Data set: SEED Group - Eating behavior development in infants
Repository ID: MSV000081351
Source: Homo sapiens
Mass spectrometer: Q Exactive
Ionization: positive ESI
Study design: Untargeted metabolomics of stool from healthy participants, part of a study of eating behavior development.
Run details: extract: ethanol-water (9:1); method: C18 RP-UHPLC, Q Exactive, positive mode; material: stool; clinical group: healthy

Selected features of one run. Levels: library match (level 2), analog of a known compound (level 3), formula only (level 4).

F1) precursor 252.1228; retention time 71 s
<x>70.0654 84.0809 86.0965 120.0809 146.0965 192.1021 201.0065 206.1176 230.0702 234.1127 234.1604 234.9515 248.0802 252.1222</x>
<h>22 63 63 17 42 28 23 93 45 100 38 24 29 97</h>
The ion is C13H18NO4+.
Peak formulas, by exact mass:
- 70.0654 = C4H8N+
- 84.0809 = C5H10N+
- 86.0965 = C5H12N+
- 120.0809 = C8H10N+
- 146.0965 = C10H12N+
- 192.1021 = C11H14NO2+
- 206.1176 = C12H16NO2+
- 234.1127 = C13H16NO3+
- 252.1222 = C13H18NO4+ precursor

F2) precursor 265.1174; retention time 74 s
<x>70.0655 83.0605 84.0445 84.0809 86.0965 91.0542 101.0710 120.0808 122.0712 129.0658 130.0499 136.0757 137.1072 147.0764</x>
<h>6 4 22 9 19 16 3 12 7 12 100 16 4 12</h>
Tentative: Phenylacetylglutamine (C13H16N2O4, [M+H]+), NC(=O)CCC(NC(=O)Cc1ccccc1)C(=O)O, or a close isomer. (Carboxylic acids and derivatives).
Peak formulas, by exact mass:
- 83.0605 = C4H7N2+
- 84.0445 = C4H6NO+
- 91.0542 = C7H7+
- 101.0710 = C4H9N2O+
- 129.0658 = C5H9N2O2+
- 130.0499 = C5H8NO3+
- 136.0757 = C8H10NO+
- 147.0764 = C5H11N2O3+

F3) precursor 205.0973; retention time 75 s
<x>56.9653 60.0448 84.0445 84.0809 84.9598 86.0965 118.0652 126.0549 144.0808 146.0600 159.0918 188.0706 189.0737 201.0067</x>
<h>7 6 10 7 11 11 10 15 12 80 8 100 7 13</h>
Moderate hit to Tryptophan, NC(Cc1c[nH]c2ccccc12)C(=O)O; C11H12N2O2 as [M+H]+. The formula is firmer than the structure. Could also be O=C(O)CNCc1c[nH]c2ccccc12. Class: Indoles and derivatives.
Peak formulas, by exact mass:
- 118.0652 = C8H8N+
- 144.0808 = C10H10N+
- 146.0600 = C9H8NO+
- 159.0918 = C10H11N2+
- 188.0706 = C11H10NO2+

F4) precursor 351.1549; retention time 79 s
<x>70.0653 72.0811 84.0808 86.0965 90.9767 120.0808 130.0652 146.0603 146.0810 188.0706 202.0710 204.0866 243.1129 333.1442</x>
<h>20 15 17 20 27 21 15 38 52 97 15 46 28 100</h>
Likely formula C17H22N2O6 ([M+H]+, ion C17H23N2O6+).
Peak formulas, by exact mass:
- 70.0653 = C4H8N+
- 72.0811 = C4H10N+
- 84.0808 = C5H10N+
- 86.0965 = C5H12N+
- 120.0808 = C8H10N+
- 130.0652 = C9H8N+
- 146.0603 = C9H8NO+
- 146.0810 = C6H12NO3+
- 188.0706 = C11H10NO2+
- 202.0710 = C8H12NO5+
- 204.0866 = C8H14NO5+
- 243.1129 = C14H15N2O2+
- 333.1442 = C17H21N2O5+

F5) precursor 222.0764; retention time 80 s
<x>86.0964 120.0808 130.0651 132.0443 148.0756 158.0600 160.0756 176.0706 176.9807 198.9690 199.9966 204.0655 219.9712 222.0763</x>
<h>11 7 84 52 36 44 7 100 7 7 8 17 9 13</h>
Likely formula C11H11NO4 ([M+H]+, ion C11H12NO4+).
Peak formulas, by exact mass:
- 120.0808 = C8H10N+
- 130.0651 = C9H8N+
- 132.0443 = C8H6NO+
- 148.0756 = C9H10NO+
- 158.0600 = C10H8NO+
- 160.0756 = C10H10NO+
- 176.0706 = C10H10NO2+
- 204.0655 = C11H10NO3+
- 222.0763 = C11H12NO4+ precursor

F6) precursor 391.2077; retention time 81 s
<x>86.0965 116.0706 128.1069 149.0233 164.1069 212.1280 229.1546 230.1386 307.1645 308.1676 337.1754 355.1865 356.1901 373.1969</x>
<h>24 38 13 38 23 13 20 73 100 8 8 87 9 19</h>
Likely formula C17H30N2O8 ([M+H]+, ion C17H31N2O8+). Likely class: Carboxylic acids and derivatives.
Peak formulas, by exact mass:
- 86.0965 = C5H12N+
- 116.0706 = C5H10NO2+
- 128.1069 = C7H14NO+
- 149.0233 = C8H5O3+
- 164.1069 = C10H14NO+
- 212.1280 = C11H18NO3+
- 229.1546 = C11H21N2O3+
- 230.1386 = C11H20NO4+
- 307.1645 = C16H23N2O4+
- 337.1754 = C17H25N2O5+
- 355.1865 = C17H27N2O6+
- 373.1969 = C17H29N2O7+
Structure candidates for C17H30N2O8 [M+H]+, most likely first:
- CC(C)CC(NCC(=O)C(O)C(O)C(O)CO)C(=O)N1CCCC1C(=O)O (in silico): 0.15
- none of these: 0.85

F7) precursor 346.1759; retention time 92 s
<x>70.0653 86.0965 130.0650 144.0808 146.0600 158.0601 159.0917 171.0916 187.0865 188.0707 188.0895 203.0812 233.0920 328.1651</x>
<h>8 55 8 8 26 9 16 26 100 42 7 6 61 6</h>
Likely formula C18H23N3O4 ([M+H]+, ion C18H24N3O4+). Likely class: Carboxylic acids and derivatives.
Peak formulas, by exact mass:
- 70.0653 = C4H8N+
- 86.0965 = C5H12N+
- 130.0650 = C9H8N+
- 144.0808 = C10H10N+
- 146.0600 = C9H8NO+
- 158.0601 = C10H8NO+
- 159.0917 = C10H11N2+
- 171.0916 = C11H11N2+
- 187.0865 = C11H11N2O+
- 188.0707 = C11H10NO2+
- 203.0812 = C11H11N2O2+
- 233.0920 = C12H13N2O3+
- 328.1651 = C18H22N3O3+

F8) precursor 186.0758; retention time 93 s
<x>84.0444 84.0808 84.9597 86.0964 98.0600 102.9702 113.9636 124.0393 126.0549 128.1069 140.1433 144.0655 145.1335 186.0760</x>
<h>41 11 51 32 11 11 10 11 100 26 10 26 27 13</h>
The ion is C8H12NO4+.
Peak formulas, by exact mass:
- 84.0444 = C4H6NO+
- 84.0808 = C5H10N+
- 86.0964 = C5H12N+
- 98.0600 = C5H8NO+
- 124.0393 = C6H6NO2+
- 126.0549 = C6H8NO2+
- 144.0655 = C6H10NO3+
- 186.0760 = C8H12NO4+ precursor
Structure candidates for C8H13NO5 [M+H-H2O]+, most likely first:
- CC(=O)NC1C2OCC(O2)C(O)C1O: 0.17
- none of these: 0.83

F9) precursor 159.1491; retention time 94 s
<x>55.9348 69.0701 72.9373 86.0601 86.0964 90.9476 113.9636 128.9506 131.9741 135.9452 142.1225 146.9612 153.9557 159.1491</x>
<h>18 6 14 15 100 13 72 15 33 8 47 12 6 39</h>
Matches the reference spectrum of C3:0 Cadaverine. Formula C8H18N2O, ion [M+H]+, structure CCC(=O)NCCCCCN.
Peak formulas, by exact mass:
- 69.0701 = C5H9+
- 86.0601 = C4H8NO+ (*CNC(=O)CC)
- 86.0964 = C5H12N+ (*CCCCCN)
- 142.1225 = C8H16NO+
- 159.1491 = C8H19N2O+ precursor

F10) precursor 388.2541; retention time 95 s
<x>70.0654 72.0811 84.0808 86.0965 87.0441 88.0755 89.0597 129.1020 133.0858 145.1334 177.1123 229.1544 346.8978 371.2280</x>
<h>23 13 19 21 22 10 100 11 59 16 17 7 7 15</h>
The ion is C16H38NO9+.
Peak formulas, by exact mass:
- 87.0441 = C4H7O2+
- 89.0597 = C4H9O2+
- 177.1123 = C8H17O4+
- 371.2280 = C16H35O9+

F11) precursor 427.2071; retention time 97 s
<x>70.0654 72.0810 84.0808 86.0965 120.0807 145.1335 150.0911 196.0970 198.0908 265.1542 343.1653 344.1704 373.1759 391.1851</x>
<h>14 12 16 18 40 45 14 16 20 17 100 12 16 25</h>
Likely formula C20H30N2O8 ([M+H]+, ion C20H31N2O8+). Likely class: Carboxylic acids and derivatives.
Peak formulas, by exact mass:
- 70.0654 = C4H8N+
- 72.0810 = C4H10N+
- 84.0808 = C5H10N+
- 86.0965 = C5H12N+
- 120.0807 = C8H10N+
- 145.1335 = C7H17N2O+
- 150.0911 = C9H12NO+
- 196.0970 = C10H14NO3+
- 198.0908 = C13H12NO+
- 265.1542 = C14H21N2O3+
- 343.1653 = C19H23N2O4+
- 373.1759 = C20H25N2O5+
- 391.1851 = C20H27N2O6+
Structure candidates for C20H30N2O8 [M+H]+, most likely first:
- CC(C)C(NC(=O)C(Cc1ccccc1)NCC(=O)C(O)C(O)C(O)CO)C(=O)O (in silico): 0.13
- none of these: 0.87

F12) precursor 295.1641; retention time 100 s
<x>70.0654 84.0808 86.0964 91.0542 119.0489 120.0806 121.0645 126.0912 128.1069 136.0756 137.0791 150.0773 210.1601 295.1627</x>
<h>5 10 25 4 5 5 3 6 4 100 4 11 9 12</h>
The ion is C15H23N2O4+. Likely class: Carboxylic acids and derivatives.
Peak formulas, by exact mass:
- 70.0654 = C4H8N+
- 84.0808 = C5H10N+
- 86.0964 = C5H12N+
- 91.0542 = C7H7+
- 119.0489 = C8H7O+
- 120.0806 = C8H10N+
- 126.0912 = C7H12NO+
- 128.1069 = C7H14NO+
- 136.0756 = C8H10NO+
- 295.1627 = C15H23N2O4+ precursor

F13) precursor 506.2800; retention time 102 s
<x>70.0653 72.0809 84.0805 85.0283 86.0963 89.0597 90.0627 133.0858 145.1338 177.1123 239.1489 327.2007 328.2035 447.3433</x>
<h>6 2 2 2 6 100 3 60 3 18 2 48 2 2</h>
Likely formula C20H40O13 ([M+NH4]+, ion C20H44NO13+).
Peak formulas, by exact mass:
- 89.0597 = C4H9O2+
- 177.1123 = C8H17O4+
- 327.2007 = C14H31O8+
Structure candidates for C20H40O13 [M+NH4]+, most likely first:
- OCCOCCOCCOCCOCCOCCOCCOC1OC(CO)C(O)C(O)C1O (in silico): 0.20
- none of these: 0.80

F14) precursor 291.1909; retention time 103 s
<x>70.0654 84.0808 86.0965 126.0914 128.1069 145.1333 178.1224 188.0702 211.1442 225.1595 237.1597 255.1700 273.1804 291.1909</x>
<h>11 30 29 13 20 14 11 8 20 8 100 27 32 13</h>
Likely formula C13H26N2O5 ([M+H]+, ion C13H27N2O5+).
Peak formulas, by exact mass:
- 70.0654 = C4H8N+
- 84.0808 = C5H10N+
- 86.0965 = C5H12N+
- 126.0914 = C7H12NO+
- 128.1069 = C7H14NO+
- 145.1333 = C7H17N2O+
- 178.1224 = C11H16NO+
- 211.1442 = C11H19N2O2+
- 225.1595 = C12H21N2O2+
- 237.1597 = C13H21N2O2+
- 255.1700 = C13H23N2O3+
- 273.1804 = C13H25N2O4+
- 291.1909 = C13H27N2O5+ precursor

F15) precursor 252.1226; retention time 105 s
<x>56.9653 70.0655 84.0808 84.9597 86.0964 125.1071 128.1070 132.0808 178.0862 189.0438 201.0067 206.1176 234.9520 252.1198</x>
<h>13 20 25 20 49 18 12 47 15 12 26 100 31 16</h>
Likely formula C13H17NO4 ([M+H]+, ion C13H18NO4+). Likely class: Carboxylic acids and derivatives.
Peak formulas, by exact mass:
- 70.0655 = C4H8N+
- 84.0808 = C5H10N+
- 86.0964 = C5H12N+
- 128.1070 = C7H14NO+
- 132.0808 = C9H10N+
- 178.0862 = C10H12NO2+
- 206.1176 = C12H16NO2+

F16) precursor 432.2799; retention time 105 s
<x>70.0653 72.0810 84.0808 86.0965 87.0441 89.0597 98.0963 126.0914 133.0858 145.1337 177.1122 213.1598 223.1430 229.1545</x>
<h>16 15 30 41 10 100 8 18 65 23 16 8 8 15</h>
The ion is C18H42NO10+. Likely class: Organooxygen compounds.
Peak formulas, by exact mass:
- 87.0441 = C4H7O2+
- 89.0597 = C4H9O2+
- 177.1122 = C8H17O4+

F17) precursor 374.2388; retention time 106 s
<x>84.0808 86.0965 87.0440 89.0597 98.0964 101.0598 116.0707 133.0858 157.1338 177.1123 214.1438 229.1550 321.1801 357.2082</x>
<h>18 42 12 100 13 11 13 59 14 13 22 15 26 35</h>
The ion is C15H36NO9+.
Peak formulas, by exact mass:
- 87.0440 = C4H7O2+
- 89.0597 = C4H9O2+
- 101.0598 = C5H9O2+
- 177.1123 = C8H17O4+

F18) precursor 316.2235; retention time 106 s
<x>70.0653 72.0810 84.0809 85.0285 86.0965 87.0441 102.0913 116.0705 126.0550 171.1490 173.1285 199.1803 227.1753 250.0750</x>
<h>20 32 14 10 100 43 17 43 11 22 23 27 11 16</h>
Likely formula C15H29N3O4 ([M+H]+, ion C15H30N3O4+).
Peak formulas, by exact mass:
- 70.0653 = C4H8N+
- 72.0810 = C4H10N+
- 84.0809 = C5H10N+
- 85.0285 = C4H5O2+
- 86.0965 = C5H12N+
- 87.0441 = C4H7O2+
- 102.0913 = C5H12NO+
- 116.0705 = C5H10NO2+
- 126.0550 = C6H8NO2+
- 171.1490 = C9H19N2O+
- 173.1285 = C8H17N2O2+
- 199.1803 = C11H23N2O+
- 227.1753 = C12H23N2O2+
Structure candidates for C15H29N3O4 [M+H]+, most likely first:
- Ile-Ala-Ile, CCC(C)C(N)C(=O)NC(C)C(=O)NC(C(=O)O)C(C)CC: 0.05
- Ile-Ile-Ala, CCC(C)C(N)C(=O)NC(C(=O)NC(C)C(=O)O)C(C)CC: 0.04
- Leu-Ala-Ile, CCC(C)C(NC(=O)C(C)NC(=O)C(N)CC(C)C)C(=O)O: 0.04
- Ile-Leu-Ala, CCC(C)C(N)C(=O)NC(CC(C)C)C(=O)NC(C)C(=O)O: 0.04
- none of these: 0.83

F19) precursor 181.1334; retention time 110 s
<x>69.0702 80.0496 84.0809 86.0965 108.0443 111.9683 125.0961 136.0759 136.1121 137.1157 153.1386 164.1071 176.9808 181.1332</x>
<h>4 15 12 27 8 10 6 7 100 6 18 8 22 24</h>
The ion is C10H17N2O+.
Peak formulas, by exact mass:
- 69.0702 = C5H9+
- 80.0496 = C5H6N+
- 84.0809 = C5H10N+
- 86.0965 = C5H12N+
- 108.0443 = C6H6NO+
- 125.0961 = C8H13O+
- 136.0759 = C8H10NO+
- 136.1121 = C9H14N+
- 153.1386 = C9H17N2+
- 164.1071 = C10H14NO+
- 181.1332 = C10H17N2O+ precursor

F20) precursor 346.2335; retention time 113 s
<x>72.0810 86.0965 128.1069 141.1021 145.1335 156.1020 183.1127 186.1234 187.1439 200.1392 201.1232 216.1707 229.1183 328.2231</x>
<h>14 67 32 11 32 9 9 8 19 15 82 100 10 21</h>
Likely formula C16H31N3O5 ([M+H]+, ion C16H32N3O5+).
Peak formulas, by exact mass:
- 72.0810 = C4H10N+
- 86.0965 = C5H12N+
- 128.1069 = C7H14NO+
- 141.1021 = C7H13N2O+
- 145.1335 = C7H17N2O+
- 156.1020 = C8H14NO2+
- 183.1127 = C9H15N2O2+
- 186.1234 = C8H16N3O2+
- 187.1439 = C9H19N2O2+
- 200.1392 = C9H18N3O2+
- 201.1232 = C9H17N2O3+
- 216.1707 = C10H22N3O2+
- 229.1183 = C10H17N2O4+
- 328.2231 = C16H30N3O4+
Structure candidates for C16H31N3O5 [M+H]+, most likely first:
- CC(=O)NCCCCCNC(=O)CCNC(=O)C(O)C(C)(C)CO (in silico): 0.19
- none of these: 0.81

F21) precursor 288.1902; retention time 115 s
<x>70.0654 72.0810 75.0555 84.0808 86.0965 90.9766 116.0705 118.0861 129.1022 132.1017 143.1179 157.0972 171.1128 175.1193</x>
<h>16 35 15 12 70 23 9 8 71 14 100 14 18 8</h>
Likely formula C13H25N3O4 ([M+H]+, ion C13H26N3O4+).
Peak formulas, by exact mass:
- 70.0654 = C4H8N+
- 72.0810 = C4H10N+
- 75.0555 = C2H7N2O+
- 84.0808 = C5H10N+
- 86.0965 = C5H12N+
- 116.0705 = C5H10NO2+
- 118.0861 = C5H12NO2+
- 129.1022 = C6H13N2O+
- 132.1017 = C6H14NO2+
- 143.1179 = C7H15N2O+
- 157.0972 = C7H13N2O2+
- 171.1128 = C8H15N2O2+
Structure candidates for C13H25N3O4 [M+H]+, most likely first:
- Gly-Ile-Val, CCC(C)C(NC(=O)CN)C(=O)NC(C(=O)O)C(C)C: 0.07
- Gly-Val-Ile, CCC(C)C(NC(=O)C(NC(=O)CN)C(C)C)C(=O)O: 0.06
- none of these: 0.87

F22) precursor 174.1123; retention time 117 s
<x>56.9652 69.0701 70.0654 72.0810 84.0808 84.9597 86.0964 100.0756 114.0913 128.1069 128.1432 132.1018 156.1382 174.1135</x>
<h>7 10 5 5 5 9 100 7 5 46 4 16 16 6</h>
Likely formula C8H15NO3 ([M+H]+, ion C8H16NO3+).
Peak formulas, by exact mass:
- 69.0701 = C5H9+
- 70.0654 = C4H8N+
- 72.0810 = C4H10N+
- 84.0808 = C5H10N+
- 86.0964 = C5H12N+
- 100.0756 = C5H10NO+
- 114.0913 = C6H12NO+
- 128.1069 = C7H14NO+
- 132.1018 = C6H14NO2+
- 174.1135 = C8H16NO3+ precursor
Structure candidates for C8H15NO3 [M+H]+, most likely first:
- N-acetyl-l-leucine, CC(=O)NC(CC(C)C)C(=O)O: 0.15
- N-Acetyl-allo-isoleucine, CCC(C)C(NC(C)=O)C(=O)O: 0.09
- N-acetyl-d-norleucine, CCCCC(NC(C)=O)C(=O)O: 0.08
- none of these: 0.68

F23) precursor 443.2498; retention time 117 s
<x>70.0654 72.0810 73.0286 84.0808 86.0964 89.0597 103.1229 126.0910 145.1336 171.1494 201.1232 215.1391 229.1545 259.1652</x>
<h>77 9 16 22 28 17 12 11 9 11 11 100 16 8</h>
Likely formula C20H34N4O7 ([M+H]+, ion C20H35N4O7+). Likely class: Polypeptides.
Peak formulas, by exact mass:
- 70.0654 = C4H8N+
- 72.0810 = C4H10N+
- 73.0286 = C3H5O2+
- 84.0808 = C5H10N+
- 86.0964 = C5H12N+
- 89.0597 = C4H9O2+
- 103.1229 = C5H15N2+
- 126.0910 = C7H12NO+
- 145.1336 = C7H17N2O+
- 171.1494 = C9H19N2O+
- 201.1232 = C9H17N2O3+
- 215.1391 = C10H19N2O3+
- 229.1545 = C11H21N2O3+
- 259.1652 = C12H23N2O4+

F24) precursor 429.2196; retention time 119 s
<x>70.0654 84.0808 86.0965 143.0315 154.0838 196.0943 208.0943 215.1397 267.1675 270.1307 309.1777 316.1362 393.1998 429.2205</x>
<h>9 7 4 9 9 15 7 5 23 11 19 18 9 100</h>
Likely formula C18H34N2O8 ([M+Na]+, ion C18H34N2NaO8+).
Peak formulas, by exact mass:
- 70.0654 = C4H8N+
- 84.0808 = C5H10N+
- 86.0965 = C5H12N+
- 143.0315 = C4H8NaO4+
- 154.0838 = C6H13NNaO2+
- 196.0943 = C8H15NNaO3+
- 208.0943 = C9H15NNaO3+
- 267.1675 = C12H24N2NaO3+
- 270.1307 = C11H21NNaO5+
- 309.1777 = C14H26N2NaO4+
- 316.1362 = C12H23NNaO7+
- 429.2205 = C18H34N2NaO8+ precursor

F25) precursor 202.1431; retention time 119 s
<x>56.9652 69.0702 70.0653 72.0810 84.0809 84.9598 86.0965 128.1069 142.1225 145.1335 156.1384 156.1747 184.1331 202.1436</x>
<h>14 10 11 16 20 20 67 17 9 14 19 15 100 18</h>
Likely formula C10H19NO3 ([M+H]+, ion C10H20NO3+).
Peak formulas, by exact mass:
- 69.0702 = C5H9+
- 70.0653 = C4H8N+
- 72.0810 = C4H10N+
- 84.0809 = C5H10N+
- 86.0965 = C5H12N+
- 128.1069 = C7H14NO+
- 142.1225 = C8H16NO+
- 156.1384 = C9H18NO+
- 184.1331 = C10H18NO2+
- 202.1436 = C10H20NO3+ precursor

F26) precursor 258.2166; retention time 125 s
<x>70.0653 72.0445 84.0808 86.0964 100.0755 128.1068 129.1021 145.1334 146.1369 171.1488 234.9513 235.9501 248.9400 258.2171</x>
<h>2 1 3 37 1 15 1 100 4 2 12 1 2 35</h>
Likely formula C13H27N3O2 ([M+H]+, ion C13H28N3O2+). Likely class: Carboxylic acids and derivatives.
Peak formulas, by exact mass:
- 86.0964 = C5H12N+
- 128.1068 = C7H14NO+
- 145.1334 = C7H17N2O+
- 258.2171 = C13H28N3O2+ precursor
Structure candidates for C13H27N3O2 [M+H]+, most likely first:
- CCC(C)C(N)C(=O)NCCCCCNC(C)=O (in silico): 0.19
- CC(=O)NCCCCCNC(=O)C(N)CC(C)C (in silico): 0.03
- none of these: 0.78

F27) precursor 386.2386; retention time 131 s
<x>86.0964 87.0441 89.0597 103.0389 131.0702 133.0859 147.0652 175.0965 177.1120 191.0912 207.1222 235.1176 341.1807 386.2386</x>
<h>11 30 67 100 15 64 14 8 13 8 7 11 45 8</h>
Likely formula C16H32O9 ([M+NH4]+, ion C16H36NO9+).
Peak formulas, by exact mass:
- 87.0441 = C4H7O2+
- 89.0597 = C4H9O2+
- 103.0389 = C4H7O3+
- 131.0702 = C6H11O3+
- 147.0652 = C6H11O4+
- 175.0965 = C8H15O4+
- 177.1120 = C8H17O4+
- 191.0912 = C8H15O5+
- 207.1222 = C9H19O5+
- 341.1807 = C14H29O9+
- 386.2386 = C16H36NO9+ precursor
Structure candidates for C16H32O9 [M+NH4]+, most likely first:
- CCOC(=O)COCCOCCOCCOCCOCCOCCO: 0.14
- none of these: 0.86

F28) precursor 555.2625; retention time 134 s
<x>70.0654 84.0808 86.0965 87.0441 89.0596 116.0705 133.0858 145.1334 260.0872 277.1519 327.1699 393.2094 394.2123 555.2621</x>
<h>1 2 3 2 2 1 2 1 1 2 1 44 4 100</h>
Likely formula C22H44O14 ([M+Na]+, ion C22H44NaO14+). Likely class: Organooxygen compounds. This ion alone may not settle the call.
Peak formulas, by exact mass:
- 87.0441 = C4H7O2+
- 89.0596 = C4H9O2+
- 393.2094 = C16H34NaO9+
- 555.2621 = C22H44NaO14+ precursor

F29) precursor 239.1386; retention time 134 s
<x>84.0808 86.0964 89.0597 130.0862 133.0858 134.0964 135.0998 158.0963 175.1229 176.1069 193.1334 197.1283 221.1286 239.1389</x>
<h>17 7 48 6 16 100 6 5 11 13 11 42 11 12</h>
Likely formula C12H18N2O3 ([M+H]+, ion C12H19N2O3+). Likely class: Carboxylic acids and derivatives.
Peak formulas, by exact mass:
- 84.0808 = C5H10N+
- 86.0964 = C5H12N+
- 130.0862 = C6H12NO2+
- 134.0964 = C9H12N+
- 158.0963 = C11H12N+
- 175.1229 = C11H15N2+
- 176.1069 = C11H14NO+
- 193.1334 = C11H17N2O+
- 197.1283 = C10H17N2O2+
- 221.1286 = C12H17N2O2+
- 239.1389 = C12H19N2O3+ precursor
Structure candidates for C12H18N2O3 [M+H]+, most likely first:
- CC(=O)NC(CCCCn1cccc1)C(=O)O (in silico): 0.13
- CC(=O)c1cccn1CCCCC(N)C(=O)O (in silico): 0.06
- none of these: 0.81

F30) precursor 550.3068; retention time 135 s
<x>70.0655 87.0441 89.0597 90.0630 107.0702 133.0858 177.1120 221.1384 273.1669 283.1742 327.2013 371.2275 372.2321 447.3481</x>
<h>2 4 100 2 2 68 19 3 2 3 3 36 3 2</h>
Likely formula C22H44O14 ([M+NH4]+, ion C22H48NO14+). Likely class: Organooxygen compounds.
Peak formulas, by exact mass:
- 89.0597 = C4H9O2+
- 177.1120 = C8H17O4+
- 371.2275 = C16H35O9+
Structure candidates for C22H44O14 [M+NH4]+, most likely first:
- OCCOCCOCCOCCOCCOCCOCCOCCOC1OC(CO)C(O)C(O)C1O (in silico): 0.20
- none of these: 0.80
